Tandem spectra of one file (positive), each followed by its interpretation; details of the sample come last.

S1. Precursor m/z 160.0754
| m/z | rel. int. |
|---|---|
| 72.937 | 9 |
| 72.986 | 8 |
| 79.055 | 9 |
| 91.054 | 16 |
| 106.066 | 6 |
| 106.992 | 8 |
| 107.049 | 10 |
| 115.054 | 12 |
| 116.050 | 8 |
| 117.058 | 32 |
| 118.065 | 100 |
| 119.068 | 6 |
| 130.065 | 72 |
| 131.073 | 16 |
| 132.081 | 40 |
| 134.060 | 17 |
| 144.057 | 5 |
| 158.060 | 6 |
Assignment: C10H9NO, [M+H]+: Indole-3-acetaldehyde or an isomer (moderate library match). O=CCc1c[nH]c2ccccc12. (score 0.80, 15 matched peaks). Retention 467 s.
Peak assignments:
91.054: C7H7+ loss of C3H3NO
115.054: C9H7+ loss of CH3NO
117.058: C8H7N+•
118.065: C8H8N+ loss of C2H2O
130.065: C9H8N+ loss of CH2O
131.073: C9H9N+•
132.081: C9H10N+ loss of CO

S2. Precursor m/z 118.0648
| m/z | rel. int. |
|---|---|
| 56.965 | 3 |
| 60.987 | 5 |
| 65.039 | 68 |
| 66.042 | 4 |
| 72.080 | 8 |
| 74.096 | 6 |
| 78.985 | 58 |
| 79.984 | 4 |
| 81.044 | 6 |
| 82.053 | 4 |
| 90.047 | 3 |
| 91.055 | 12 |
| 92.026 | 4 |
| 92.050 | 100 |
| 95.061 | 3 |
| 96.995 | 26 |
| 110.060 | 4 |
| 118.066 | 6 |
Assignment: Composition C8H8N+; not identified further. Possibly formed in the source. Retention 467 s.
Peak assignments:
65.039: C5H5+ loss of C3H3N
91.055: C7H7+ loss of HCN
92.050: C6H6N+ loss of C2H2
118.066: precursor

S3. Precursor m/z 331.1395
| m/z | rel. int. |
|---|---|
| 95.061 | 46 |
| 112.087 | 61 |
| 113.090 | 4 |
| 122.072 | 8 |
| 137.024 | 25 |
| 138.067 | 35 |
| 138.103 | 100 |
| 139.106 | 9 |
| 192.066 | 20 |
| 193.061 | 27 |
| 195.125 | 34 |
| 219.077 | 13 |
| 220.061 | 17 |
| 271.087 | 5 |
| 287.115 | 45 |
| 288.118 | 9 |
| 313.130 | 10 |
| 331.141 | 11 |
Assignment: C16H19N4O4+; most likely C16H18N4O4 as [M+H]+. No structure assigned. Likely class: Carboxylic acids and derivatives. Retention 503 s.
Chance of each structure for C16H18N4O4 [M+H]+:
CC1OC(c2cccc(O)c2O)=NC1C(=O)NCCc1cnc[nH]1: 0.15
not listed: 0.85
Peak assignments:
95.061: C5H7N2+
112.087: C5H10N3+
122.072: C6H8N3+
137.024: C7H5O3+
138.067: C6H8N3O+
138.103: C7H12N3+
192.066: C10H10NO3+
193.061: C9H9N2O3+
195.125: C9H15N4O+
219.077: C11H11N2O3+
220.061: C11H10NO4+
287.115: C14H15N4O3+ loss of C2H4O
313.130: C16H17N4O3+ loss of H2O
331.141: precursor

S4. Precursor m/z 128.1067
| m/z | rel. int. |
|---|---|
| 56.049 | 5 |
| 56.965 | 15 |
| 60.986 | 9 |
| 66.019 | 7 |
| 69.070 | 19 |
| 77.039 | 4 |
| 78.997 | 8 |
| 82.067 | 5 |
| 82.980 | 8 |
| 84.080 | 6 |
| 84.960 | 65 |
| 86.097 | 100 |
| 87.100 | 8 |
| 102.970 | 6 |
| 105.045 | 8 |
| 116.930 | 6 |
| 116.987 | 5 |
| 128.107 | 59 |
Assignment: C7H14NO+; most likely C7H13NO as [M+H]+. No structure assigned. Retention 511 s.
Chance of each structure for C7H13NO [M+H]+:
1-acetylpiperidine, CC(=O)N1CCCCC1: 0.44
not listed: 0.56
Peak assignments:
56.049: C3H6N+ loss of C4H8O
69.070: C5H9+ loss of C2H5NO
84.080: C5H10N+ loss of C2H4O
86.097: C5H12N+ loss of C2H2O
128.107: precursor

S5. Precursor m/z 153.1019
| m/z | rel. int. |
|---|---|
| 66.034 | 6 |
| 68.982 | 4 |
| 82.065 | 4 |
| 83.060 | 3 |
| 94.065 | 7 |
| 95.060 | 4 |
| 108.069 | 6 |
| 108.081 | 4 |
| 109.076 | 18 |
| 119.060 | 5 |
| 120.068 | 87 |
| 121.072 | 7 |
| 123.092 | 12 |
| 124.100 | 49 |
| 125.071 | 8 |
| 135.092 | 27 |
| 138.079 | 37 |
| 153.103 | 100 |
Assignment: Composition C8H13N2O+; not identified further. Retention 519 s.
Peak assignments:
66.034: C4H4N+ loss of C4H9NO
82.065: C5H8N+ loss of C3H5NO
94.065: C6H8N+ loss of C2H5NO
95.060: C5H7N2+ loss of C3H6O
108.081: C7H10N+ loss of CH3NO
109.076: C6H9N2+ loss of C2H4O
119.060: C7H7N2+ loss of CH6O
120.068: C7H8N2+•
123.092: C7H11N2+ loss of CH2O
125.071: C6H9N2O+ loss of C2H4
135.092: C8H11N2+ loss of H2O
138.079: C7H10N2O+•
153.103: precursor

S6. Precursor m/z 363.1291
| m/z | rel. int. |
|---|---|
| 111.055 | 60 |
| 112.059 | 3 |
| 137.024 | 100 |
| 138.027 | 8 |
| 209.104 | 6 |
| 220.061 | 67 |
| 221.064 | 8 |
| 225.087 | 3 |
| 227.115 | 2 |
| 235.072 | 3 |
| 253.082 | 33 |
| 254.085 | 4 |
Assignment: C16H19N4O6+; most likely C16H18N4O6 as [M+H]+. No structure assigned. Retention 526 s.
Peak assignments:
111.055: C5H7N2O+
137.024: C7H5O3+
209.104: C9H13N4O2+
220.061: C11H10NO4+
253.082: C11H13N2O5+

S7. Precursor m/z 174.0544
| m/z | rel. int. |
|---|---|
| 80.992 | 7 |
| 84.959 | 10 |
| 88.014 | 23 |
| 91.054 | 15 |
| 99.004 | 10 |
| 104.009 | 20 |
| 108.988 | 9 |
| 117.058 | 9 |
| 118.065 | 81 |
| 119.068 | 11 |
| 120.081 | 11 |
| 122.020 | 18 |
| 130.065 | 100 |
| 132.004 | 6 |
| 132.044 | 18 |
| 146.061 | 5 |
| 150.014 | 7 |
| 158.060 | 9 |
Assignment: Composition C10H8NO2+; not identified further. Retention 534 s.
Peak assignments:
91.054: C7H7+ loss of C3HNO2
118.065: C8H8N+ loss of C2O2
130.065: C9H8N+ loss of CO2
132.044: C8H6NO+ loss of C2H2O
146.061: C9H8NO+ loss of CO

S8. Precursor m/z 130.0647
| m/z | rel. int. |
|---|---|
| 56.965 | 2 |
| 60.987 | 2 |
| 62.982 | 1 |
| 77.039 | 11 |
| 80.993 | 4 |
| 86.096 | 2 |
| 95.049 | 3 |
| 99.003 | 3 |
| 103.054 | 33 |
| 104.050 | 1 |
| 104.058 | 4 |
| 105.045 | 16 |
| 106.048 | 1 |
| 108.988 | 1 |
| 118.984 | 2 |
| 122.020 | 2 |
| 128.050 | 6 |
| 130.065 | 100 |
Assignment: Composition C9H8N+; not identified further. Retention 546 s.
Peak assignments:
77.039: C6H5+ loss of C3H3N
103.054: C8H7+ loss of HCN
104.050: C7H6N+ loss of C2H2
130.065: precursor

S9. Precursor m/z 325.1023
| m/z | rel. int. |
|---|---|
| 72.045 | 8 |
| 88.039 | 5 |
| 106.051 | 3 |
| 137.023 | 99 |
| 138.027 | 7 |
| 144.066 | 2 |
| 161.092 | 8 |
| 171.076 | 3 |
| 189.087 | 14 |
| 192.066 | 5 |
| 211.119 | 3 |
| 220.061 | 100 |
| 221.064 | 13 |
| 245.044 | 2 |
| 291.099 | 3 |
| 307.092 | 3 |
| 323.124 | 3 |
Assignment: C14H17N2O7+; most likely C14H16N2O7 as [M+H]+. No structure assigned. Retention 573 s.
Peak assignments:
72.045: C3H6NO+
88.039: C3H6NO2+
137.023: C7H5O3+
161.092: C6H13N2O3+
189.087: C7H13N2O4+
192.066: C10H10NO3+
220.061: C11H10NO4+

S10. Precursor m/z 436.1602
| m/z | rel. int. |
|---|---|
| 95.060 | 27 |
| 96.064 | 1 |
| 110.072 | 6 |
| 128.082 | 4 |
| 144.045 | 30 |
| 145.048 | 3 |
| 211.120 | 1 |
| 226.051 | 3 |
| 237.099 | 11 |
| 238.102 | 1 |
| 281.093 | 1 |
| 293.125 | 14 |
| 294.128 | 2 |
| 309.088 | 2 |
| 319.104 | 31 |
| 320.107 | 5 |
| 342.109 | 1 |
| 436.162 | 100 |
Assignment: C22H22N5O5+; most likely C22H21N5O5 as [M+H]+. No structure assigned. Retention 590 s.
Peak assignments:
95.060: C5H7N2+
110.072: C5H8N3+
128.082: C5H10N3O+
144.045: C9H6NO+
226.051: C13H8NO3+
237.099: C10H13N4O3+
293.125: C13H17N4O4+
309.088: C17H13N2O4+
319.104: C14H15N4O5+
342.109: C17H16N3O5+ loss of C5H6N2
436.162: precursor

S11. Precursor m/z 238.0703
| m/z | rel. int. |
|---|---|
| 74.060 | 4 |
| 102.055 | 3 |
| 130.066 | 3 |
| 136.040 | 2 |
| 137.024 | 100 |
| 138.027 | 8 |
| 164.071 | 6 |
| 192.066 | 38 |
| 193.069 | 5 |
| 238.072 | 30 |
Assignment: C11H12NO5+; most likely C11H11NO5 as [M+H]+. No structure assigned. Likely class: Carboxylic acids and derivatives. Retention 594 s.
Chance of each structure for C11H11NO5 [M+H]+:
CC1OC(c2cccc(O)c2O)=NC1C(=O)O: 0.19
not listed: 0.81
Peak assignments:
137.024: C7H5O3+
164.071: C9H10NO2+ loss of C2H2O3
192.066: C10H10NO3+ loss of CH2O2
238.072: precursor

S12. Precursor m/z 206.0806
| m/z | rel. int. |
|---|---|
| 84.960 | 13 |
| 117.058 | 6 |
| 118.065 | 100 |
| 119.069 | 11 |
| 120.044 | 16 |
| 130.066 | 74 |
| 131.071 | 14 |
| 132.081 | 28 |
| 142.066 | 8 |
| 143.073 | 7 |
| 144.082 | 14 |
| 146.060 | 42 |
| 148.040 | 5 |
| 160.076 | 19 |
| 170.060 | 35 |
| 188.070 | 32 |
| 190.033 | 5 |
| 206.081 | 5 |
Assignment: [M+H]+ of Indolelactic acid (C11H11NO3); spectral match. c1ccc2[nH]cc(CC(O)C(=O)O)c2c1. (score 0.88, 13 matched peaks). Retention 609 s.
Peak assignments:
118.065: C8H8N+ (piece *c1c[nH]c2ccccc12)
130.066: C9H8N+ indolylmethyl (quinolinium)
132.081: C9H10N+ (piece *Cc1c[nH]c2ccccc12)
142.066: C10H8N+ loss of CH2O2 + H2O
144.082: C10H10N+ loss of CH2O3
146.060: C9H8NO+ loss of C2H4O2
160.076: C10H10NO+ loss of CH2O2
170.060: C11H8NO+ loss of 2 H2O
188.070: C11H10NO2+ loss of H2O
206.081: precursor

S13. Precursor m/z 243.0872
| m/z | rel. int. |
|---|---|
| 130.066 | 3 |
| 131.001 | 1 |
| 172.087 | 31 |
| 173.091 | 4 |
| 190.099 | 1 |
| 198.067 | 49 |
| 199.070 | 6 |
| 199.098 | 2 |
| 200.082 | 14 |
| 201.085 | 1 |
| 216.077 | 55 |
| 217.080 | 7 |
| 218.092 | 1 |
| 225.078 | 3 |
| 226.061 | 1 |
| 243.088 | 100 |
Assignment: [M+H]+, C12H10N4O2, Cc1cc2nc3nc(O)nc(O)c3nc2cc1C, lumichrome [level 2]. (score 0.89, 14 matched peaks). Retention 638 s.
Peak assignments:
130.066: C9H8N+
172.087: C10H10N3+ loss of C2HNO2
198.067: C11H8N3O+ loss of CH3NO
199.098: C11H11N4+ loss of CO2
200.082: C11H10N3O+ loss of HNCO
216.077: C11H10N3O2+ loss of HCN
225.078: C12H9N4O+ loss of H2O
243.088: precursor

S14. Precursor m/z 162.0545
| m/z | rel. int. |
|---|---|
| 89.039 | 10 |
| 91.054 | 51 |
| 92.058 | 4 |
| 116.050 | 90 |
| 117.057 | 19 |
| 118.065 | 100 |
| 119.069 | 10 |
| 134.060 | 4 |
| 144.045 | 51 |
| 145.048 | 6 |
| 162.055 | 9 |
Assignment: [M+H]+ of Indole-3-carboxylic acid (C9H7NO2); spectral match. O=C(O)c1c[nH]c2ccccc12. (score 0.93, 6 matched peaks). Retention 652 s.
Peak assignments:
89.039: C7H5+ loss of C2H3NO2
91.054: C7H7+ loss of C2HNO2
116.050: C8H6N+ loss of CH2O2
117.057: C8H7N+•
118.065: C8H8N+ loss of CO2
144.045: C9H6NO+ loss of H2O
162.055: precursor

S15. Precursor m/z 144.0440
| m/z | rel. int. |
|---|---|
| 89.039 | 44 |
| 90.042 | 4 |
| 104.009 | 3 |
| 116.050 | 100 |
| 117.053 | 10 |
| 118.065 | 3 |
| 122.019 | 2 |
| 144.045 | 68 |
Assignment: Composition C9H6NO+; not identified further. Retention 655 s.
Chance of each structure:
Indole-2-carboxylic acid, O=C(O)c1cc2ccccc2[nH]1 as [M+H-H2O]+: 0.06
O=c1c2[nH]c3ccccc3c12 as [M+H]+ (in silico): 0.04
not listed: 0.90
Peak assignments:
89.039: C7H5+ loss of C2HNO
116.050: C8H6N+ loss of CO
144.045: precursor

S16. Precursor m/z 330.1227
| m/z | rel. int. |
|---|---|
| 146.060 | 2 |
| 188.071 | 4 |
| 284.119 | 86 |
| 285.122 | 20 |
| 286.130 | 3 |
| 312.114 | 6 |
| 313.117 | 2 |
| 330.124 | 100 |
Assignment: C20H16N3O2+; most likely C20H15N3O2 as [M+H]+. No structure assigned. Retention 666 s.
Chance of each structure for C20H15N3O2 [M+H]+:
O=C(O)C1Cc2c([nH]c3ccccc23)C(c2c[nH]c3ccccc23)=N1 (in silico): 0.16
O=C1NC(O)C2=C1N1c3ccccc3CC1c1[nH]c3ccccc3c12: 0.06
not listed: 0.78
Peak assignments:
188.071: C11H10NO2+
284.119: C19H14N3+ loss of CH2O2
312.114: C20H14N3O+ loss of H2O
330.124: precursor

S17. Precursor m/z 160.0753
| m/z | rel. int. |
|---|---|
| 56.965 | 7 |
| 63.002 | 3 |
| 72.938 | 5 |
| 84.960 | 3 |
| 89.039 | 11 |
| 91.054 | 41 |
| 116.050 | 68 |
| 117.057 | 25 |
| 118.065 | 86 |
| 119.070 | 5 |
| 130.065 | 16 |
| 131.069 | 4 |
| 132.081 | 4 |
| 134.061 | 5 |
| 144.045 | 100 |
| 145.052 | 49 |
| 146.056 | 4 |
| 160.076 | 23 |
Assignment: Composition C10H10NO+; not identified further. Retention 667 s.
Peak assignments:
89.039: C7H5+ loss of C3H5NO
91.054: C7H7+ loss of C3H3NO
116.050: C8H6N+ loss of C2H4O
117.057: C8H7N+•
118.065: C8H8N+ loss of C2H2O
130.065: C9H8N+ loss of CH2O
134.061: C8H8NO+ loss of C2H2
144.045: C9H6NO+ loss of CH4
145.052: C9H7NO+•
160.076: precursor

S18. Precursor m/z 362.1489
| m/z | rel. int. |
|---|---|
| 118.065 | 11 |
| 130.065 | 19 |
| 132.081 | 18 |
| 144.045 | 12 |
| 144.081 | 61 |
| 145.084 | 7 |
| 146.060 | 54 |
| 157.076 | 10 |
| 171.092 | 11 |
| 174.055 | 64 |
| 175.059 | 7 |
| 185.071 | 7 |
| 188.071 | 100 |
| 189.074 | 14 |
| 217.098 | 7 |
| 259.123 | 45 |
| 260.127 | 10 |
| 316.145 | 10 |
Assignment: C21H20N3O3+; most likely C21H19N3O3 as [M+H]+. No structure assigned. Retention 669 s.
Chance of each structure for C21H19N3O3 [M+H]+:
Indole-3-acetyl-L-tryptophan, O=C(Cc1c[nH]c2ccccc12)NC(Cc1c[nH]c2ccccc12)C(=O)O: 0.17
O=C(CNC(Cc1c[nH]c2ccccc12)C(=O)O)c1c[nH]c2ccccc12 (in silico): 0.06
not listed: 0.77
Peak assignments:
118.065: C8H8N+
130.065: C9H8N+
132.081: C9H10N+
144.045: C9H6NO+
144.081: C10H10N+
146.060: C9H8NO+
157.076: C10H9N2+
171.092: C11H11N2+
174.055: C10H8NO2+
185.071: C11H9N2O+
188.071: C11H10NO2+
217.098: C12H13N2O2+
259.123: C18H15N2+
316.145: C20H18N3O+ loss of CH2O2

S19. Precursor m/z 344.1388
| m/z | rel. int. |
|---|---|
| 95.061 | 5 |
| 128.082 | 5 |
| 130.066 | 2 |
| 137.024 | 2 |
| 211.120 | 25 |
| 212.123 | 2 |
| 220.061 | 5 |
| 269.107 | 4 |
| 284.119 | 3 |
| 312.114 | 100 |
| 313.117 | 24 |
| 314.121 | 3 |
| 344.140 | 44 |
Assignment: Composition C21H18N3O2+; not identified further. Another ion of the same compound would help confirm this. Retention 670 s.
Peak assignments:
95.061: C5H7N2+
128.082: C5H10N3O+
269.107: C19H13N2+ loss of C2H5NO2
312.114: C20H14N3O+ loss of CH4O
344.140: precursor

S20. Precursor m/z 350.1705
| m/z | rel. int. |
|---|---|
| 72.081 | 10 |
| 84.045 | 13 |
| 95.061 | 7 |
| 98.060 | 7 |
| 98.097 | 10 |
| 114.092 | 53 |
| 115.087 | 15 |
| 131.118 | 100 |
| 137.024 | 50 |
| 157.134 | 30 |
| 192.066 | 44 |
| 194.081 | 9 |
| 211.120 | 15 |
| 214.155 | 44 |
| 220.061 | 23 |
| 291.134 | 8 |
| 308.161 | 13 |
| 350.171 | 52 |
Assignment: C17H24N3O5+; most likely C17H23N3O5 as [M+H]+. No structure assigned. Likely class: Carboxylic acids and derivatives. Retention 684 s.
Chance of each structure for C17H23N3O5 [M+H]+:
CC(=O)NCCCCNC(=O)C1N=C(c2cccc(O)c2O)OC1C (in silico): 0.18
not listed: 0.82
Peak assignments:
72.081: C4H10N+
84.045: C4H6NO+
95.061: C5H7N2+
98.060: C5H8NO+
98.097: C6H12N+
114.092: C6H12NO+
115.087: C5H11N2O+
131.118: C6H15N2O+
137.024: C7H5O3+
157.134: C8H17N2O+
192.066: C10H10NO3+
194.081: C10H12NO3+
211.120: C11H17NO3+•
214.155: C10H20N3O2+
220.061: C11H10NO4+
291.134: C15H19N2O4+ loss of C2H5NO
308.161: C15H22N3O4+ loss of C2H2O
350.171: precursor

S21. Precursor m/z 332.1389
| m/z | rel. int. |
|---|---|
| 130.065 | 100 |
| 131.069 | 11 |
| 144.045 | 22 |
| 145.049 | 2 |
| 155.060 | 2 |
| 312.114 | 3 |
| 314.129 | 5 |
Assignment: Tentative composition C20H18N3O2+. Another ion of the same compound would help confirm this. Retention 688 s.
Peak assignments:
130.065: C9H8N+
144.045: C9H6NO+
314.129: C20H16N3O+ loss of H2O

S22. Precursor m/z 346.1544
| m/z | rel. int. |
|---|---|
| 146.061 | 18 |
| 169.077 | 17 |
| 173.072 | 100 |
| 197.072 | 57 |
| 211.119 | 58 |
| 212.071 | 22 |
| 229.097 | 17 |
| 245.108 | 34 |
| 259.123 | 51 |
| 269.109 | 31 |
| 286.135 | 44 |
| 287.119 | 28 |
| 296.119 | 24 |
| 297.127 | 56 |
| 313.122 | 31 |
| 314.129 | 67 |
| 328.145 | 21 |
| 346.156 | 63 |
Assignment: C21H20N3O2+; most likely C21H19N3O2 as [M+H]+. No structure assigned. Retention 697 s.
Peak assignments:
146.061: C9H8NO+
169.077: C11H9N2+
173.072: C10H9N2O+
197.072: C12H9N2O+
212.071: C13H10NO2+
229.097: C13H13N2O2+
245.108: C17H13N2+
259.123: C18H15N2+ loss of C3H5NO2
269.109: C19H13N2+ loss of C2H7NO2
286.135: C19H16N3+ loss of C2H4O2
287.119: C19H15N2O+ loss of C2H5NO
296.119: C20H14N3+ loss of CH6O2
297.127: C20H15N3+•
313.122: C20H15N3O+•
314.129: C20H16N3O+ loss of CH4O
328.145: C21H18N3O+ loss of H2O
346.156: precursor

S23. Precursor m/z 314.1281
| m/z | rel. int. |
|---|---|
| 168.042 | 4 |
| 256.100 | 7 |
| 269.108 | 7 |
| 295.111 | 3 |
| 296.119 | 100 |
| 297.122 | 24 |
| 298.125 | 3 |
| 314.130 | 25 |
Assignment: Composition C20H16N3O+; not identified further. Co-elutes with S22, which gives this ion as a fragment: possibly formed in the source. Retention 697 s.
Peak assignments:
269.108: C19H13N2+ loss of CH3NO
296.119: C20H14N3+ loss of H2O
314.130: precursor

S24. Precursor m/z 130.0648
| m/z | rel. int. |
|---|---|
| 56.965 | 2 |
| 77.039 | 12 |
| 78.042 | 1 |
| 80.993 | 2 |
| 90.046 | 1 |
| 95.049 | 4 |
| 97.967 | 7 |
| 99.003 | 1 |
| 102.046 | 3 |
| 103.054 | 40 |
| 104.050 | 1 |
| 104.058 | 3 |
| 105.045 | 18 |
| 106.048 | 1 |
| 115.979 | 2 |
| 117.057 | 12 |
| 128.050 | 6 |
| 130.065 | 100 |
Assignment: C9H8N+; most likely C9H7N as [M+H]+. No structure assigned. Retention 709 s.
Peak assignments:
77.039: C6H5+ loss of C3H3N
103.054: C8H7+ loss of HCN
117.057: C8H7N+•
130.065: precursor

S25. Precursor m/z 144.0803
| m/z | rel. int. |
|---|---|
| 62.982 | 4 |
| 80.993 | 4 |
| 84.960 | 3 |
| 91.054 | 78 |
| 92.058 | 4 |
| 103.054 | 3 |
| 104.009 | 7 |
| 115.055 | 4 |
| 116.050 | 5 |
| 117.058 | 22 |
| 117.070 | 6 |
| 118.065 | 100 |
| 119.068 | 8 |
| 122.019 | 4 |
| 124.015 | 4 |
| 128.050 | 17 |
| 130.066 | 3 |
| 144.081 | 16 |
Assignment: Composition C10H10N+; not identified further. Retention 716 s.
Peak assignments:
91.054: C7H7+ loss of C3H3N
115.055: C9H7+ loss of CH3N
116.050: C8H6N+ loss of C2H4
117.058: C8H7N+•
117.070: C9H9+ loss of HCN
118.065: C8H8N+ loss of C2H2
128.050: C9H6N+ loss of CH4
144.081: precursor

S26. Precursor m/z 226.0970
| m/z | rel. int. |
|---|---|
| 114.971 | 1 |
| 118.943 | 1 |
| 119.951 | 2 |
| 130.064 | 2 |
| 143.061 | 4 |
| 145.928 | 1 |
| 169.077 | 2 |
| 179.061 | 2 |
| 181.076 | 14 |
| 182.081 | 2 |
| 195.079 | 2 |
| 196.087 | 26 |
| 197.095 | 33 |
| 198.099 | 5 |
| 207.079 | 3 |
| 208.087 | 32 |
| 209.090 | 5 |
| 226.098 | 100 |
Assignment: C13H12N3O+; most likely C13H11N3O as [M+H]+. No structure assigned. Retention 723 s.
Peak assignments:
130.064: C9H8N+ loss of C4H4N2O
143.061: C9H7N2+ loss of C4H5NO
169.077: C11H9N2+ loss of C2H3NO
179.061: C12H7N2+ loss of CH5NO
181.076: C12H9N2+ loss of CH3NO
196.087: C12H10N3+ loss of CH2O
197.095: C12H11N3+•
208.087: C13H10N3+ loss of H2O
226.098: precursor

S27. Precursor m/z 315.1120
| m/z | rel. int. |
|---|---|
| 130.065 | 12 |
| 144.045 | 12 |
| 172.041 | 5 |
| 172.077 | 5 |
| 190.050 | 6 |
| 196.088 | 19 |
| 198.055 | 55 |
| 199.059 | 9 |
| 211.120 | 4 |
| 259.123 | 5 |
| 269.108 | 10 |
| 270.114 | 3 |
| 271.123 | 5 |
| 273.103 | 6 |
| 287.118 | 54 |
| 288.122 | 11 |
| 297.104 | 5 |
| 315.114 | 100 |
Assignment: C20H15N2O2+; most likely C20H14N2O2 as [M+H]+. No structure assigned. Retention 743 s.
Peak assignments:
130.065: C9H8N+
144.045: C9H6NO+
172.041: C10H6NO2+
172.077: C11H10NO+
196.088: C14H12O+•
198.055: C12H8NO2+
259.123: C18H15N2+ loss of C2O2
269.108: C19H13N2+ loss of CH2O2
271.123: C19H15N2+ loss of CO2
273.103: C18H13N2O+ loss of C2H2O
287.118: C19H15N2O+ loss of CO
315.114: precursor

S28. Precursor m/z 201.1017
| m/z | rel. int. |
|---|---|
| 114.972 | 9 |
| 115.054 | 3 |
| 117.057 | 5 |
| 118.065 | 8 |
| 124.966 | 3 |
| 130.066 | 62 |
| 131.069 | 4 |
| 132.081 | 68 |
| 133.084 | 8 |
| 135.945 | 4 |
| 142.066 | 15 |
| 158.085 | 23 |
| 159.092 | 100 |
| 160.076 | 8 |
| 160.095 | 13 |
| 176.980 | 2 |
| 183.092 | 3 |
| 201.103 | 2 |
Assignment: Composition C12H13N2O+; not identified further. Retention 746 s.
Chance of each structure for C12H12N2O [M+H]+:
CC1=NCC(c2c[nH]c3ccccc23)O1 (in silico): 0.07
CC(=O)N1C=c2cccc3c2=C(CN3)C1: 0.05
not listed: 0.88
Peak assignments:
118.065: C8H8N+ loss of C4H5NO
130.066: C9H8N+ loss of C3H5NO
132.081: C9H10N+ loss of C3H3NO
142.066: C10H8N+ loss of C2H5NO
158.085: C10H10N2+•
159.092: C10H11N2+ loss of C2H2O
160.076: C10H10NO+ loss of C2H3N
201.103: precursor

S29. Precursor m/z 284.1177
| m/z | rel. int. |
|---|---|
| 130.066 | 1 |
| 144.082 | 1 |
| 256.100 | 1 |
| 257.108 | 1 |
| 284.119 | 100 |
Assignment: Composition C19H14N3+; not identified further. Retention 751 s.
Peak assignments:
130.066: C9H8N+
256.100: C18H12N2+•
257.108: C18H13N2+ loss of HCN
284.119: precursor

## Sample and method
Organism: Pseudomonas putida
Mass spectrometer: maXis
Preparation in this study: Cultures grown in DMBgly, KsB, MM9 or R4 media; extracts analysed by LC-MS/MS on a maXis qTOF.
Strain: BW11M1
Medium: DMBgly
Title: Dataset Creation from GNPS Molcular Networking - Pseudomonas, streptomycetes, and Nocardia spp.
